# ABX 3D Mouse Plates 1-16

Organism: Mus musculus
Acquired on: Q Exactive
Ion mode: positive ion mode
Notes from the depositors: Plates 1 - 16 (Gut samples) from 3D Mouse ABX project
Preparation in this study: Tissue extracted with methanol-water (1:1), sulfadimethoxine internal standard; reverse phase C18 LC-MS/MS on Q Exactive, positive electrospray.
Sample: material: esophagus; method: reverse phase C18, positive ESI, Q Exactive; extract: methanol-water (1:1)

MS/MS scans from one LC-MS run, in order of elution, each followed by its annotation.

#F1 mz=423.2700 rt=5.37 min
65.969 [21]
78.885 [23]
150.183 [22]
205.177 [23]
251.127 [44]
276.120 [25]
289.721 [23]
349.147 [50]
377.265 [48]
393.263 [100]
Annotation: No confident match or formula.

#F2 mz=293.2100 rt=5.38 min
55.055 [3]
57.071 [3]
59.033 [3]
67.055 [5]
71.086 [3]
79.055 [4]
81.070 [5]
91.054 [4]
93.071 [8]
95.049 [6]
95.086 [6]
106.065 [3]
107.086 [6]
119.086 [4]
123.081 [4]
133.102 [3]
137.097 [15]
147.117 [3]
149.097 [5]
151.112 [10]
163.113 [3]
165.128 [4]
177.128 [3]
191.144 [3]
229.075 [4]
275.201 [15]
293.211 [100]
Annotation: Tentative composition C18H29O3+. Estimated probability 0.79.
Annotated peaks: 55.055 = C4H7+ | 57.071 = C4H9+ | 67.055 = C5H7+ | 71.086 = C5H11+ | 79.055 = C6H7+ | 81.070 = C6H9+ | 91.054 = C7H7+ | 93.071 = C7H9+ | 95.049 = C6H7O+ loss of C12H22O2 | 95.086 = C7H11+ loss of C11H18O3 | 107.086 = C8H11+ loss of C10H18O3 | 119.086 = C9H11+ loss of C9H18O3 | 123.081 = C8H11O+ loss of C10H18O2 | 133.102 = C10H13+ loss of C8H16O3 | 137.097 = C9H13O+ loss of C9H16O2 | 147.117 = C11H15+ loss of C7H14O3 | 149.097 = C10H13O+ loss of C8H16O2 | 151.112 = C10H15O+ loss of C8H14O2 | 165.128 = C11H17O+ loss of C7H12O2 | 177.128 = C12H17O+ loss of C6H12O2 | 191.144 = C13H19O+ loss of C5H10O2 | 275.201 = C18H27O2+ loss of H2O | 293.211 = C18H29O3+ precursor

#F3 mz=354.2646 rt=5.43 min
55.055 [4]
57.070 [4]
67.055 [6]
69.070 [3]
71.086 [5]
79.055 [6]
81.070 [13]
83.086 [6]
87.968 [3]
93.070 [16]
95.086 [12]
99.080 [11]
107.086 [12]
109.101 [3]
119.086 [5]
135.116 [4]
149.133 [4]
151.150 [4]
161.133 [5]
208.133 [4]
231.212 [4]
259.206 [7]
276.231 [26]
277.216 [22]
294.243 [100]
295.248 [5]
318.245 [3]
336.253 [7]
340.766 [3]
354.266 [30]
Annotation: Ion formula C20H36NO4+; adduct and structure open. Estimated probability 1.00.
Annotated peaks: 57.070 = C4H9+ | 67.055 = C5H7+ | 71.086 = C5H11+ | 79.055 = C6H7+ | 81.070 = C6H9+ | 83.086 = C6H11+ | 93.070 = C7H9+ | 95.086 = C7H11+ | 99.080 = C6H11O+ | 107.086 = C8H11+ | 119.086 = C9H11+ | 135.116 = C10H15+ | 149.133 = C11H17+ | 161.133 = C12H17+ loss of C8H19NO4 | 259.206 = C18H27O+ loss of C2H9NO3 | 276.231 = C18H30NO+ loss of C2H6O3 | 277.216 = C18H29O2+ loss of C2H7NO2 | 294.243 = C18H32NO2+ loss of C2H4O2 | 336.253 = C20H34NO3+ loss of H2O | 354.266 = C20H36NO4+ precursor

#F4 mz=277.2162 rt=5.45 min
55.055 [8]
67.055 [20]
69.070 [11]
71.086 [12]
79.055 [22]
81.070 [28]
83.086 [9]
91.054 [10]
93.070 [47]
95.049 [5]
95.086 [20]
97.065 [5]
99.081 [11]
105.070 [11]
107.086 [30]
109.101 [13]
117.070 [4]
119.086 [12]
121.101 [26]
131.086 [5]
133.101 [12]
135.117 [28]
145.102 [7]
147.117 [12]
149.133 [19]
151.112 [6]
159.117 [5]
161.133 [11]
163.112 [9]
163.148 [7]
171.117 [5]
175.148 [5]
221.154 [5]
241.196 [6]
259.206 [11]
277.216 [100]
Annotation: Ion formula C18H29O2+; adduct and structure open. Estimated probability 1.00.
Annotated peaks: 55.055 = C4H7+ | 67.055 = C5H7+ | 69.070 = C5H9+ | 71.086 = C5H11+ | 79.055 = C6H7+ loss of C12H22O2 | 81.070 = C6H9+ loss of C12H20O2 | 83.086 = C6H11+ loss of C12H18O2 | 91.054 = C7H7+ loss of C11H22O2 | 93.070 = C7H9+ loss of C11H20O2 | 95.049 = C6H7O+ loss of C12H22O | 95.086 = C7H11+ loss of C11H18O2 | 97.065 = C6H9O+ loss of C12H20O | 99.081 = C6H11O+ loss of C12H18O | 105.070 = C8H9+ loss of C10H20O2 | 107.086 = C8H11+ loss of C10H18O2 | 109.101 = C8H13+ loss of C10H16O2 | 117.070 = C9H9+ loss of C9H20O2 | 119.086 = C9H11+ loss of C9H18O2 | 121.101 = C9H13+ loss of C9H16O2 | 131.086 = C10H11+ loss of C8H18O2 | 133.101 = C10H13+ loss of C8H16O2 | 135.117 = C10H15+ loss of C8H14O2 | 145.102 = C11H13+ loss of C7H16O2 | 147.117 = C11H15+ loss of C7H14O2 | 149.133 = C11H17+ loss of C7H12O2 | 151.112 = C10H15O+ loss of C8H14O | 159.117 = C12H15+ loss of C6H14O2 | 161.133 = C12H17+ loss of C6H12O2 | 163.112 = C11H15O+ loss of C7H14O | 163.148 = C12H19+ loss of C6H10O2 | 175.148 = C13H19+ loss of C5H10O2 | 221.154 = C14H21O2+ loss of C4H8 | 241.196 = C18H25+ loss of 2 H2O | 259.206 = C18H27O+ loss of H2O | 277.216 = C18H29O2+ precursor

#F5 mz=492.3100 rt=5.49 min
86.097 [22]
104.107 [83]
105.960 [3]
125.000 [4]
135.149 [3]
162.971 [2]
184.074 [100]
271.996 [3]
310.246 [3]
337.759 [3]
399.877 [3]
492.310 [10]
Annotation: lysophosphatidylcholine; LPC 16:2; C24H46NO7P; [M+H]+. The chain is known only by its carbons and double bonds.
Annotated peaks: 86.097 = C5H12N+ | 104.107 = C5H14NO+ | 184.074 = C5H15NO4P+ | 492.310 = C24H47NO7P+ precursor

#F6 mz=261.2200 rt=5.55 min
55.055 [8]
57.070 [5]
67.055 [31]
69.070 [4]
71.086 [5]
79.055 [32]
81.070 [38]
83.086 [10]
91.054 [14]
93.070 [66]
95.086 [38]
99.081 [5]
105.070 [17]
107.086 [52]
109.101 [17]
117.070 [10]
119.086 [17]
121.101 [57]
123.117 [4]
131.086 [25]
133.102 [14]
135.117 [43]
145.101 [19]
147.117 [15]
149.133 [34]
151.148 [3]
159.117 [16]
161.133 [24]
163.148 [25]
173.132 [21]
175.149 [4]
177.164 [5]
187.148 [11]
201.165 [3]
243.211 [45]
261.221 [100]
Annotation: Ion formula C18H29O+; adduct and structure open. Estimated probability 1.00.
Annotated peaks: 55.055 = C4H7+ | 57.070 = C4H9+ | 67.055 = C5H7+ loss of C13H22O | 69.070 = C5H9+ loss of C13H20O | 71.086 = C5H11+ loss of C13H18O | 79.055 = C6H7+ loss of C12H22O | 81.070 = C6H9+ loss of C12H20O | 83.086 = C6H11+ loss of C12H18O | 91.054 = C7H7+ loss of C11H22O | 93.070 = C7H9+ loss of C11H20O | 95.086 = C7H11+ loss of C11H18O | 99.081 = C6H11O+ loss of C12H18 | 105.070 = C8H9+ loss of C10H20O | 107.086 = C8H11+ loss of C10H18O | 109.101 = C8H13+ loss of C10H16O | 117.070 = C9H9+ loss of C9H20O | 119.086 = C9H11+ loss of C9H18O | 121.101 = C9H13+ loss of C9H16O | 123.117 = C9H15+ loss of C9H14O | 131.086 = C10H11+ loss of C8H18O | 133.102 = C10H13+ loss of C8H16O | 135.117 = C10H15+ loss of C8H14O | 145.101 = C11H13+ loss of C7H16O | 147.117 = C11H15+ loss of C7H14O | 149.133 = C11H17+ loss of C7H12O | 151.148 = C11H19+ loss of C7H10O | 159.117 = C12H15+ loss of C6H14O | 161.133 = C12H17+ loss of C6H12O | 163.148 = C12H19+ loss of C6H10O | 173.132 = C13H17+ loss of C5H12O | 175.149 = C13H19+ loss of C5H10O | 177.164 = C13H21+ loss of C5H8O | 187.148 = C14H19+ loss of C4H10O | 201.165 = C15H21+ loss of C3H8O | 243.211 = C18H27+ loss of H2O | 261.221 = C18H29O+ precursor

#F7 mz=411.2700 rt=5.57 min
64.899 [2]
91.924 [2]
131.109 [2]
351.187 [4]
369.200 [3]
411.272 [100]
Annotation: Unassigned.

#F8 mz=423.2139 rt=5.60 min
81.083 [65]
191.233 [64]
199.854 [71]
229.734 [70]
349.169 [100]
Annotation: Not annotated.

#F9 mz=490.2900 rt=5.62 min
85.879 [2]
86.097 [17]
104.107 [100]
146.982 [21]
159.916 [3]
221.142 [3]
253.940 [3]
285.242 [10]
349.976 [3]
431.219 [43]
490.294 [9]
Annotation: Lipid LPC 14:0 (C22H46NO7P, [M+Na]+), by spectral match. Branching and the place of the chain on the backbone are not determined. (lysophosphatidylcholine).
Annotated peaks: 86.097 = C5H12N+ | 104.107 = C5H14NO+ | 146.982 = C2H5NaO4P+ | 285.242 = C17H33O3+ | 431.219 = C19H37NaO7P+ loss of C3H9N | 490.294 = C22H46NNaO7P+ precursor

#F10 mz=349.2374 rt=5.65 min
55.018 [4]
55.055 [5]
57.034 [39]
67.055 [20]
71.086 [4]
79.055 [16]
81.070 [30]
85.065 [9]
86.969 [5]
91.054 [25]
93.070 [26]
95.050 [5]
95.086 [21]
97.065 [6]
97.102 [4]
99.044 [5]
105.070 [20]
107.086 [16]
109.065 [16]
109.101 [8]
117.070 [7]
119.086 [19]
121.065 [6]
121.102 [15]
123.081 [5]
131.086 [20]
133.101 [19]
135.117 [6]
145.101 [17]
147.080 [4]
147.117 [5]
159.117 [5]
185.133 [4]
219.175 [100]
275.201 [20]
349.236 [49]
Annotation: Ion formula C21H33O4+; adduct and structure open. Estimated probability 0.98.
Annotated peaks: 55.055 = C4H7+ | 57.034 = C3H5O+ | 67.055 = C5H7+ | 71.086 = C5H11+ | 79.055 = C6H7+ | 81.070 = C6H9+ | 85.065 = C5H9O+ | 91.054 = C7H7+ | 93.070 = C7H9+ | 95.050 = C6H7O+ | 95.086 = C7H11+ | 97.065 = C6H9O+ | 99.044 = C5H7O2+ | 105.070 = C8H9+ | 107.086 = C8H11+ | 109.065 = C7H9O+ | 109.101 = C8H13+ | 117.070 = C9H9+ | 119.086 = C9H11+ | 121.065 = C8H9O+ | 121.102 = C9H13+ | 123.081 = C8H11O+ | 131.086 = C10H11+ | 133.101 = C10H13+ | 135.117 = C10H15+ | 145.101 = C11H13+ | 147.117 = C11H15+ | 159.117 = C12H15+ loss of C9H18O4 | 185.133 = C14H17+ loss of C7H16O4 | 219.175 = C15H23O+ loss of C6H10O3 | 275.201 = C18H27O2+ loss of C3H6O2 | 349.236 = C21H33O4+ precursor

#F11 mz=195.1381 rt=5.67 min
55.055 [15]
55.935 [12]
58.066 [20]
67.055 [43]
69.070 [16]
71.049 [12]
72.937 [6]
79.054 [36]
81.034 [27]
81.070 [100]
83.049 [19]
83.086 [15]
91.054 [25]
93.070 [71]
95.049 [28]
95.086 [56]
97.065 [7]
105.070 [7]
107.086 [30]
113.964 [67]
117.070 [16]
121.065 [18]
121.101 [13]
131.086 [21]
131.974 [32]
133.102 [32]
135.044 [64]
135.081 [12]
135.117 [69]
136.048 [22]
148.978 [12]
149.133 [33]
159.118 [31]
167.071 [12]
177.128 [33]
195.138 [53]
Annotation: Ion formula C12H19O2+; adduct and structure open. Class: Lactones. Estimated probability 1.00.
Annotated peaks: 55.055 = C4H7+ loss of C8H12O2 | 67.055 = C5H7+ loss of C7H12O2 | 69.070 = C5H9+ loss of C7H10O2 | 71.049 = C4H7O+ loss of C8H12O | 79.054 = C6H7+ loss of C6H12O2 | 81.034 = C5H5O+ loss of C7H14O | 81.070 = C6H9+ loss of C6H10O2 | 83.049 = C5H7O+ loss of C7H12O | 83.086 = C6H11+ loss of C6H8O2 | 91.054 = C7H7+ loss of C5H12O2 | 93.070 = C7H9+ loss of C5H10O2 | 95.049 = C6H7O+ loss of C6H12O | 95.086 = C7H11+ loss of C5H8O2 | 97.065 = C6H9O+ loss of C6H10O | 105.070 = C8H9+ loss of C4H10O2 | 107.086 = C8H11+ loss of C4H8O2 | 117.070 = C9H9+ loss of C3H10O2 | 121.065 = C8H9O+ loss of C4H10O | 121.101 = C9H13+ loss of C3H6O2 | 131.086 = C10H11+ loss of C2H8O2 | 133.102 = C10H13+ loss of C2H6O2 | 135.081 = C9H11O+ loss of C3H8O | 135.117 = C10H15+ loss of C2H4O2 | 149.133 = C11H17+ loss of CH2O2 | 159.118 = C12H15+ loss of 2 H2O | 177.128 = C12H17O+ loss of H2O | 195.138 = C12H19O2+ precursor

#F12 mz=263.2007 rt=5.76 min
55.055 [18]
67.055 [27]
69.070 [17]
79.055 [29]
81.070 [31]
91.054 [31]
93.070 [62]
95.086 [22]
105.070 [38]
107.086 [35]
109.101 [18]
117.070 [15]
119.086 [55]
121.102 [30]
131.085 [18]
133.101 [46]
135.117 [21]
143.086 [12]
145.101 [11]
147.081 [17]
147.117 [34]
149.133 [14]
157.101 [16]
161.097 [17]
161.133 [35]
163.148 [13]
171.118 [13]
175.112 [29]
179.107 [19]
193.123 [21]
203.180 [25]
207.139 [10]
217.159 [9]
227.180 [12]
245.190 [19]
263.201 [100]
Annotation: Ion formula C17H27O2+; adduct and structure open. Estimated probability 1.00.
Annotated peaks: 55.055 = C4H7+ | 67.055 = C5H7+ loss of C12H20O2 | 69.070 = C5H9+ loss of C12H18O2 | 79.055 = C6H7+ loss of C11H20O2 | 81.070 = C6H9+ loss of C11H18O2 | 91.054 = C7H7+ loss of C10H20O2 | 93.070 = C7H9+ loss of C10H18O2 | 95.086 = C7H11+ loss of C10H16O2 | 105.070 = C8H9+ loss of C9H18O2 | 107.086 = C8H11+ loss of C9H16O2 | 109.101 = C8H13+ loss of C9H14O2 | 117.070 = C9H9+ loss of C8H18O2 | 119.086 = C9H11+ loss of C8H16O2 | 121.102 = C9H13+ loss of C8H14O2 | 131.085 = C10H11+ loss of C7H16O2 | 133.101 = C10H13+ loss of C7H14O2 | 135.117 = C10H15+ loss of C7H12O2 | 143.086 = C11H11+ loss of C6H16O2 | 145.101 = C11H13+ loss of C6H14O2 | 147.081 = C10H11O+ loss of C7H16O | 147.117 = C11H15+ loss of C6H12O2 | 149.133 = C11H17+ loss of C6H10O2 | 161.097 = C11H13O+ loss of C6H14O | 161.133 = C12H17+ loss of C5H10O2 | 163.148 = C12H19+ loss of C5H8O2 | 175.112 = C12H15O+ loss of C5H12O | 179.107 = C11H15O2+ loss of C6H12 | 193.123 = C12H17O2+ loss of C5H10 | 203.180 = C15H23+ loss of C2H4O2 | 207.139 = C13H19O2+ loss of C4H8 | 217.159 = C15H21O+ loss of C2H6O | 227.180 = C17H23+ loss of 2 H2O | 245.190 = C17H25O+ loss of H2O | 263.201 = C17H27O2+ precursor
